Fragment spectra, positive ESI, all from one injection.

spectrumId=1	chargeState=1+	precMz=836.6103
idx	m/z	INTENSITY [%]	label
1	95.0856	6	C7H11+
2	109.1011	5	C8H13+
3	146.9816	100	C2H5NaO4P+
4	184.0729	49
5	467.2523	5	C23H41NaO6P+
6	631.5651	21
7	653.5439	18
$$$$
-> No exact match. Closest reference: PC 34:1 ([M+Na]+ 782.5670), shifted by +54.0470 (+C4H6). Likely C46H88NO8P, observed as [M+Na]+. Treat the relationship as a lead only. Retention time: 58.6 min.

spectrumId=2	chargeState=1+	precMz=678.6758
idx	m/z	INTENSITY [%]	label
1	95.0856	4	C7H11+
2	266.2839	18	C18H36N+
3	284.2946	33	C18H38NO+
4	294.3154	9	C20H40N+
5	302.3052	6	C18H40NO2+
6	312.3258	17	C20H42NO+
7	642.6536	7	C44H84NO+ (loss of 2 H2O)
8	660.6649	100	C44H86NO2+ (loss of H2O)
$$$$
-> C44H88NO3+; most likely C44H87NO3 as [M+H]+. No structure assigned. Class: Sphingolipids. Retention time: 65.2 min.

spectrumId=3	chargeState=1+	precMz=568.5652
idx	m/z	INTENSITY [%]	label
1	95.0855	10	C7H11+
2	109.1010	6	C8H13+
3	254.2838	6	C17H36N+
4	266.2837	39	C18H36N+
5	284.2944	100	C18H38NO+
6	532.5450	7	C36H70NO+ (loss of 2 H2O)
7	550.5546	40	C36H72NO2+ (loss of H2O)
$$$$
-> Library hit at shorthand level: Cer 36:0;O2 | C36H73NO3 | [M+H]+. (ceramide). Retention time: 58.3 min.

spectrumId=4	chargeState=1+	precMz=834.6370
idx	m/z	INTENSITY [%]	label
1	91.0542	16	C7H7+
2	93.0698	16	C7H9+
3	95.0856	16	C7H11+
4	105.0699	16	C8H9+
5	107.0854	10	C8H11+
6	119.0854	21	C9H11+
7	121.1013	11	C9H13+
8	129.0545	16	C6H9O3+
9	131.0855	11	C10H11+
10	133.1009	16	C10H13+
11	184.0728	66	C5H15NO4P+
12	185.0768	11
13	203.1788	24	C15H23+
14	361.2730	100	C23H37O3+
15	376.3925	29	C26H50N+
16	387.2894	18	C25H39O3+
17	474.3697	42	C26H53NO4P+
18	747.4891	10
$$$$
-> Ion formula C49H89NO7P+; adduct and structure open. Class: Glycerophospholipids. Retention time: 63.0 min.

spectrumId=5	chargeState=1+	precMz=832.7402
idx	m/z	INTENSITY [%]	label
1	95.0857	16	C7H11+
2	97.1012	6	C7H13+
3	109.1012	16	C8H13+
4	121.1013	11	C9H13+
5	123.1168	9	C9H15+
6	135.1167	9	C10H15+
7	149.1324	6	C11H17+
8	184.0730	100
9	185.0767	15
10	186.0772	6
11	533.4561	18	C34H61O4+
12	535.4714	26	C34H63O4+
13	547.4715	26	C35H63O4+
14	559.4716	6	C36H63O4+
15	561.4867	26	C36H65O4+
16	573.4908	6
17	575.5029	8	C37H67O4+
18	587.5026	17	C38H67O4+
$$$$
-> [M+NH4]+ of TG 49:3, C52H94O6 (rule-based lipid annotation). Sum composition; the individual chains are not resolved. Retention time: 68.7 min.

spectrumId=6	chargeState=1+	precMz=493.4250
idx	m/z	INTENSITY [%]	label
1	93.0700	11	C7H9+
2	95.0856	100	C7H11+
3	97.1013	33	C7H13+
4	107.0856	12	C8H11+
5	109.1013	58	C8H13+
6	111.1169	16	C8H15+
7	121.1012	41	C9H13+
8	123.1168	18	C9H15+
9	127.1117	6	C8H15O+
10	135.1167	32	C10H15+
11	137.1325	22	C10H17+
12	149.1324	16	C11H17+
13	155.1429	36	C10H19O+
14	163.1476	6	C12H19+
15	183.1741	6	C12H23O+
16	247.2414	8	C18H31+
17	265.2522	16	C18H33O+
18	493.4252	78	C31H57O4+ precursor
$$$$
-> Ion formula C31H57O4+; adduct and structure open. Class: Glycerolipids. Retention time: 68.1 min.

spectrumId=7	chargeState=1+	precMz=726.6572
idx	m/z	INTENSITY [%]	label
1	95.0855	22	C7H11+
2	97.1011	6	C7H13+
3	109.1010	18	C8H13+
4	123.1168	10	C9H15+
5	137.1323	6	C10H17+
6	141.1270	7	C9H17O+
7	239.2364	12	C16H31O+
8	425.3616	6	C26H49O4+
9	439.3774	15	C27H51O4+
10	453.3928	100	C28H53O4+
11	467.4080	28	C29H55O4+
12	481.4240	38	C30H57O4+
13	495.4390	8	C31H59O4+
14	509.4549	20	C32H61O4+
15	523.4713	15	C33H63O4+
16	537.4865	17	C34H65O4+
17	551.5022	34	C35H67O4+
18	565.5159	8	C36H69O4+
$$$$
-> triacylglycerol; TG 41:0; C44H84O6; [M+NH4]+. Retention time: 67.3 min.

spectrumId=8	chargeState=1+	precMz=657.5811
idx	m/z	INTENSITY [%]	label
1	95.0856	8	C7H11+
2	109.1013	7	C8H13+
3	121.1011	7	C9H13+
4	131.0855	7	C10H11+
5	133.1010	6	C10H13+
6	135.1166	6	C10H15+
7	145.1011	7	C11H13+
8	159.1165	8	C12H15+
9	173.1323	9	C13H17+
10	187.1478	8	C14H19+
11	201.1634	21	C15H21+
12	215.1790	20	C16H23+
13	295.2418	22	C22H31+
14	313.2523	100	C22H33O+
15	331.2630	10	C22H35O2+
16	387.2891	29	C25H39O3+
17	389.3051	6	C25H41O3+
18	657.5798	68	C43H77O4+ precursor
$$$$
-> Ion formula C43H77O4+; adduct and structure open. Class: Glycerolipids. Retention time: 62.8 min.

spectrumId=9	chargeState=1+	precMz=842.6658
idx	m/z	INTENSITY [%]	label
1	184.0730	100	C5H15NO4P+
2	185.0560	29
3	401.2656	8	C18H42O7P+
4	517.2911	19	C26H46O8P+
5	518.2419	8
6	532.4468	10	C30H63NO4P+
7	551.4156	8
8	633.9819	14
9	693.7960	8
10	717.8701	11
11	720.8208	18
12	783.6176	9
13	791.8315	7
14	807.0614	7
15	807.8276	6
16	811.6410	7
17	820.5596	6
18	825.8391	15
$$$$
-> Fragments are those of a phosphatidylcholine. Mass fits PC 40:2, C48H92NO8P, as [M+H]+. Sum composition; the individual chains are not resolved. Retention time: 63.5 min.

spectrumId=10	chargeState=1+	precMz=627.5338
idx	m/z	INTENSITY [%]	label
1	131.0854	7	C10H11+
2	159.1165	8	C12H15+
3	161.1322	8	C12H17+
4	171.1166	9	C13H15+
5	173.1320	8	C13H17+
6	175.1479	7	C13H19+
7	185.1320	8	C14H17+
8	199.1476	10	C15H19+
9	201.1633	9	C15H21+
10	213.1633	16	C16H21+
11	227.1790	19	C17H23+
12	269.2259	28	C20H29+
13	283.2415	17	C21H31+
14	293.2260	47	C22H29+
15	311.2365	100	C22H31O+
16	329.2472	9	C22H33O2+
17	385.2734	8	C25H37O3+
18	627.5330	57	C41H71O4+ precursor
$$$$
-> Ion formula C41H71O4+; adduct and structure open. Class: Glycerolipids. Retention time: 59.4 min.

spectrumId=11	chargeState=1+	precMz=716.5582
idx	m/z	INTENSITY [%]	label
1	184.0730	13	C5H15NO4P+
2	339.2891	100	C21H39O3+
3	378.2764	18	C19H41NO4P+
$$$$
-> Ion formula C40H79NO7P+; adduct and structure open. Class: Glycerophospholipids. Retention time: 57.5 min.

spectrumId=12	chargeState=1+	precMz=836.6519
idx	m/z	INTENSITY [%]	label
1	91.0543	12	C7H7+
2	95.0856	15	C7H11+
3	109.1015	12	C8H13+
4	119.0854	16	C9H11+
5	120.9662	19
6	121.1011	12	C9H13+
7	129.0542	13	C6H9O3+
8	146.9816	43
9	164.0081	29
10	184.0728	78	C5H15NO4P+
11	203.1788	18	C15H23+
12	361.2729	100	C23H37O3+
13	378.4085	33	C26H52N+
14	476.3855	42	C26H55NO4P+
15	653.4844	23
16	653.6048	54
17	777.5878	33
18	793.5991	20	C46H84NO7P+•
$$$$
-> Ion formula C49H91NO7P+; adduct and structure open. Class: Glycerophospholipids. Retention time: 64.9 min.

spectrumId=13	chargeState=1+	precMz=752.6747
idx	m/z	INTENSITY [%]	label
1	95.0855	58	C7H11+
2	109.1011	49	C8H13+
3	121.1010	25	C9H13+
4	123.1167	32	C9H15+
5	135.1166	22	C10H15+
6	453.3925	100	C28H53O4+
7	465.3931	27	C29H53O4+
8	467.4088	46	C29H55O4+
9	479.4081	64	C30H55O4+
10	481.4242	86	C30H57O4+
11	493.4243	55	C31H57O4+
12	507.4392	95	C32H59O4+
13	509.4556	34	C32H61O4+
14	521.4550	40	C33H61O4+
15	535.4711	58	C34H63O4+
16	549.4864	30	C35H65O4+
17	563.5025	34	C36H67O4+
18	591.5326	22	C38H71O4+
$$$$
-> Level 3: TG 43:1 | C46H86O6 | [M+NH4]+. Sum composition; the individual chains are not resolved. Retention time: 67.2 min.

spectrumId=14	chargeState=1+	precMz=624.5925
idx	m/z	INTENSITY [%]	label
1	221.1842	8
2	283.2263	9	C17H31O3+
3	295.1235	7
4	297.1823	15
5	311.2930	15	C20H39O2+
6	339.1908	6
7	343.4096	6
8	522.2333	8
9	564.5651	13
10	566.4935	9
11	568.3242	9
12	579.3986	8
13	589.5522	36	C39H73O3+ (loss of H2O + NH3)
14	594.8261	8
15	606.6735	97
16	607.5655	100	C39H75O4+ (loss of NH3)
17	608.3400	8
18	616.3069	7
$$$$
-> Ion formula C39H78NO4+; adduct and structure open. Retention time: 63.0 min.

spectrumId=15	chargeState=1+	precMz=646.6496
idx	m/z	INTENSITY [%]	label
1	250.2526	5	C17H32N+
2	252.2682	13	C17H34N+
3	264.2682	100	C18H34N+
4	278.2839	16	C19H36N+
5	282.2787	20	C18H36NO+
$$$$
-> Fragments are those of a ceramide. Mass fits Cer 18:1;O2/25:0, C43H85NO3, as [M+H-H2O]+. Double-bond positions are not determined. Retention time: 65.6 min.

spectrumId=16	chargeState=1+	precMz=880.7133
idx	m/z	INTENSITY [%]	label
1	184.0725	88	C5H15NO4P+
2	283.3270	36
3	284.2169	50
4	312.3804	14
5	597.6475	17
6	628.3702	24
7	697.5382	12	C40H76NO6P+•
8	711.6669	13
9	757.6947	31
10	767.6692	12	C47H92O5P+
11	768.7142	13
12	821.7308	100
13	822.9777	20
14	837.7502	52
15	838.4863	13
16	853.4863	15
17	862.7775	57
18	863.7758	16
$$$$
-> [M+H]+ of PC O-44:4, C52H98NO7P (rule-based lipid annotation). Retention time: 67.1 min.

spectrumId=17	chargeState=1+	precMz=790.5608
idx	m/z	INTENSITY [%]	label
1	184.0730	100	C5H15NO4P+
2	185.0766	24
3	186.0772	10
$$$$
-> C42H81NO10P+; most likely C42H80NO10P as [M+H]+. No structure assigned. Class: Glycerophospholipids. Retention time: 60.4 min.

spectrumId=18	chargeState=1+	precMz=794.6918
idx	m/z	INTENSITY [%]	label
1	146.9819	14
2	184.0733	27	C9H12O4+•
3	252.2690	16	C17H34N+
4	253.2724	10
5	264.2688	100	C18H34N+
6	265.2720	69
7	266.2747	6
8	282.2792	15	C18H36NO+
9	283.2827	10
$$$$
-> C48H92NO7+; most likely C48H93NO8 as [M+H-H2O]+. No structure assigned. Retention time: 62.3 min.

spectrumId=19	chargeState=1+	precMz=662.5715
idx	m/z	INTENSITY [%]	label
1	91.0540	5
2	95.0855	12	C7H11+
3	109.1013	8	C8H13+
4	111.1158	5
5	119.0859	7	C9H11+
6	121.1017	8	C9H13+
7	129.0712	5
8	131.0846	6	C10H11+
9	133.1008	10	C10H13+
10	147.1163	5	C11H15+
11	157.1003	5
12	203.1783	21	C15H23+
13	269.2262	19	C20H29+
14	287.2361	16	C20H31O+
15	341.3041	100	C21H41O3+
16	361.2714	15
17	367.0693	4
18	647.1066	4
$$$$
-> Level 3: C41H72O5 | [M+NH4]+ | DG 18:0_20:4 or isomer. Double-bond positions are not determined. Class: diacylglycerol. Retention time: 60.2 min.

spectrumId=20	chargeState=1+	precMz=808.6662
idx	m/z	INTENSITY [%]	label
1	184.0731	13
2	252.2684	20	C17H34N+
3	264.2683	100	C18H34N+
4	282.2789	10	C18H36NO+
5	628.6022	11	C42H78NO2+
6	630.6178	6	C42H80NO2+
$$$$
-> HexCer 18:1;O2/24:2, C48H89NO8, [M+H]+; hexosylceramide by its class-specific fragments. Double-bond positions are not determined. Retention time: 58.7 min.

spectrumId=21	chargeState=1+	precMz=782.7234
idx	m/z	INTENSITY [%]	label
1	495.4950	19
2	509.4573	100	C32H61O4+
3	523.4910	72
4	537.4857	81	C34H65O4+
5	551.5026	17	C35H67O4+
6	565.4927	9
7	723.5469	7
8	764.8754	6
$$$$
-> Level 3: TG 45:0 | C48H92O6 | [M+NH4]+. Only the total of carbons and double bonds is known. Retention time: 69.2 min.

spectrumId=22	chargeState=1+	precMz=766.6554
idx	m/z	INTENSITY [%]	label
1	95.0856	18	C7H11+
2	97.1012	7	C7H13+
3	109.1012	61	C8H13+
4	111.1168	5	C8H15+
5	121.1011	7	C9H13+
6	123.1168	6	C9H15+
7	135.1167	7	C10H15+
8	146.9816	6
9	155.1065	32	C9H15O2+
10	173.1168	8	C9H17O3+
11	184.0729	33	C9H12O4+•
12	239.2365	11	C16H31O+
13	247.2416	5	C18H31+
14	265.2520	18	C18H33O+
15	467.3725	94	C28H51O5+
16	493.3877	100	C30H53O5+
17	577.5182	73	C37H69O4+
18	668.4737	19
$$$$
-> Ion C46H88NO7+; neutral C46H84O7, RDBE 5; structure open. Retention time: 61.5 min.

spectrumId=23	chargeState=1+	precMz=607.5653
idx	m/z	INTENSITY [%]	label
1	95.0856	39	C7H11+
2	97.1012	20	C7H13+
3	109.1012	27	C8H13+
4	111.1168	12	C8H15+
5	123.1167	17	C9H15+
6	125.1325	2	C9H17+
7	137.1324	8	C10H17+
8	151.1480	3	C11H19+
9	165.1631	2	C12H21+
10	249.2575	4	C18H33+
11	267.2678	15	C18H35O+
12	607.5651	100	C39H75O4+ precursor
$$$$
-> Ion formula C39H75O4+; adduct and structure open. Class: Glycerolipids. Retention time: 64.1 min.

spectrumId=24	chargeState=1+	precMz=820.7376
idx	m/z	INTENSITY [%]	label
1	95.0855	29	C7H11+
2	97.1011	14	C7H13+
3	109.1013	19	C8H13+
4	121.1012	13	C9H13+
5	123.1165	14	C9H15+
6	135.1165	12	C10H15+
7	137.1322	7	C10H17+
8	149.1318	9	C11H17+
9	211.2051	9	C14H27O+
10	237.2210	14	C16H29O+
11	265.2513	16	C18H33O+
12	521.4554	100	C33H61O4+
13	523.4716	18	C33H63O4+
14	547.4705	46	C35H63O4+
15	549.4864	90	C35H65O4+
16	575.5022	61	C37H67O4+
17	577.5134	10
18	603.5327	20	C39H71O4+
$$$$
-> Level 3: TG 48:2 | C51H94O6 | [M+NH4]+. Only the total of carbons and double bonds is known. Retention time: 69.0 min.

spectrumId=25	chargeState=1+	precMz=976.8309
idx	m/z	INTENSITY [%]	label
1	91.0542	25	C7H7+
2	93.0698	20	C7H9+
3	95.0855	51	C7H11+
4	97.1012	17	C7H13+
5	105.0698	19	C8H9+
6	107.0854	18	C8H11+
7	109.1011	29	C8H13+
8	119.0854	26	C9H11+
9	121.1010	26	C9H13+
10	123.1166	15	C9H15+
11	131.0854	23	C10H11+
12	133.1010	22	C10H13+
13	135.1167	24	C10H15+
14	159.1165	15	C12H15+
15	203.1787	15	C15H23+
16	631.5647	100	C41H75O4+
17	649.5194	24	C43H69O4+
18	677.5474	18	C45H73O4+
$$$$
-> Level 3: TG 60:8 | C63H106O6 | [M+NH4]+. Only the total of carbons and double bonds is known. Retention time: 70.5 min.

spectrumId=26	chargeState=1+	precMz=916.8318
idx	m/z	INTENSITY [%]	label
1	95.0854	34	C7H11+
2	97.1012	15	C7H13+
3	109.1011	27	C8H13+
4	111.1166	11	C8H15+
5	121.1010	23	C9H13+
6	123.1166	10	C9H15+
7	135.1166	19	C10H15+
8	265.2519	24	C18H33O+
9	266.2563	16
10	590.5211	11
11	591.5241	15	C37H69NO4+•
12	603.5317	9	C39H71O4+
13	604.5367	44
14	605.5390	42	C38H71NO4+•
15	617.5493	20	C40H73O4+
16	618.5523	87
17	619.5556	100	C39H73NO4+•
18	633.5714	13	C40H75NO4+•
$$$$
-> Ion formula C58H110NO6+; adduct and structure open. Class: Glycerolipids. Retention time: 71.0 min.

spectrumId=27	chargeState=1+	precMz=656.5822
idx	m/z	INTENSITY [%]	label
1	95.0855	16	C7H11+
2	109.1011	16	C8H13+
3	123.1167	4	C9H15+
4	183.1739	22	C12H23O+
5	262.2525	17	C18H32N+
6	264.2679	7	C18H34N+
7	290.2837	9	C20H36N+
8	411.3462	7	C25H47O4+
9	439.3776	100	C27H51O4+
10	467.4083	7	C29H55O4+
$$$$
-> [M+NH4]+ of TG 36:0, C39H74O6 (rule-based lipid annotation). Sum composition; the individual chains are not resolved. Retention time: 63.2 min.

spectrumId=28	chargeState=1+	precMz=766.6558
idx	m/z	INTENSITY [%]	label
1	184.0730	5
2	252.2685	12	C17H34N+
3	264.2683	100	C18H34N+
4	282.2789	11	C18H36NO+
5	588.6072	4	C40H78NO+
$$$$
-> C46H88NO7+; most likely C46H89NO8 as [M+H-H2O]+. No structure assigned. Class: Sphingolipids. Retention time: 59.8 min.

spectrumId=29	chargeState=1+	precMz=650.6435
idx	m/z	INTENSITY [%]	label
1	95.0856	23	C7H11+
2	97.1012	13	C7H13+
3	109.1012	17	C8H13+
4	123.1169	6	C9H15+
5	252.2682	15	C17H34N+
6	253.2718	14
7	254.2861	7
8	264.2681	72	C18H34N+
9	265.2713	53
10	266.2849	62	C18H36N+
11	282.2788	28	C18H36NO+
12	283.2825	9
13	284.2946	100	C18H38NO+
14	300.2896	18	C18H38NO2+
15	368.3880	13	C24H50NO+
16	614.6227	17	C42H80NO+ (loss of 2 H2O)
17	632.6328	85	C42H82NO2+ (loss of H2O)
18	650.6456	9	C42H84NO3+ precursor
$$$$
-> Level 3: Cer 18:1;O2/24:0 | C42H83NO3 | [M+H]+. Double-bond positions are not determined. Retention time: 63.7 min.

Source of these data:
Organism: Homo sapiens
Mass spectrometer: LTQ Orbitrap Velos
Preparation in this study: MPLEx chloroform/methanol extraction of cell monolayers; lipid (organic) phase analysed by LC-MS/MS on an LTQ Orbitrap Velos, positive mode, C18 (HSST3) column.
Time: 36 h
Treatment: pandemic H1N1 influenza virus (Cal04)
Method: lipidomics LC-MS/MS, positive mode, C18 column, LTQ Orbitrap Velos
Material: cultured lung cells, lipid extract
Extract: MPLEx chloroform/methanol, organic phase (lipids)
Strain: Calu-3
Project: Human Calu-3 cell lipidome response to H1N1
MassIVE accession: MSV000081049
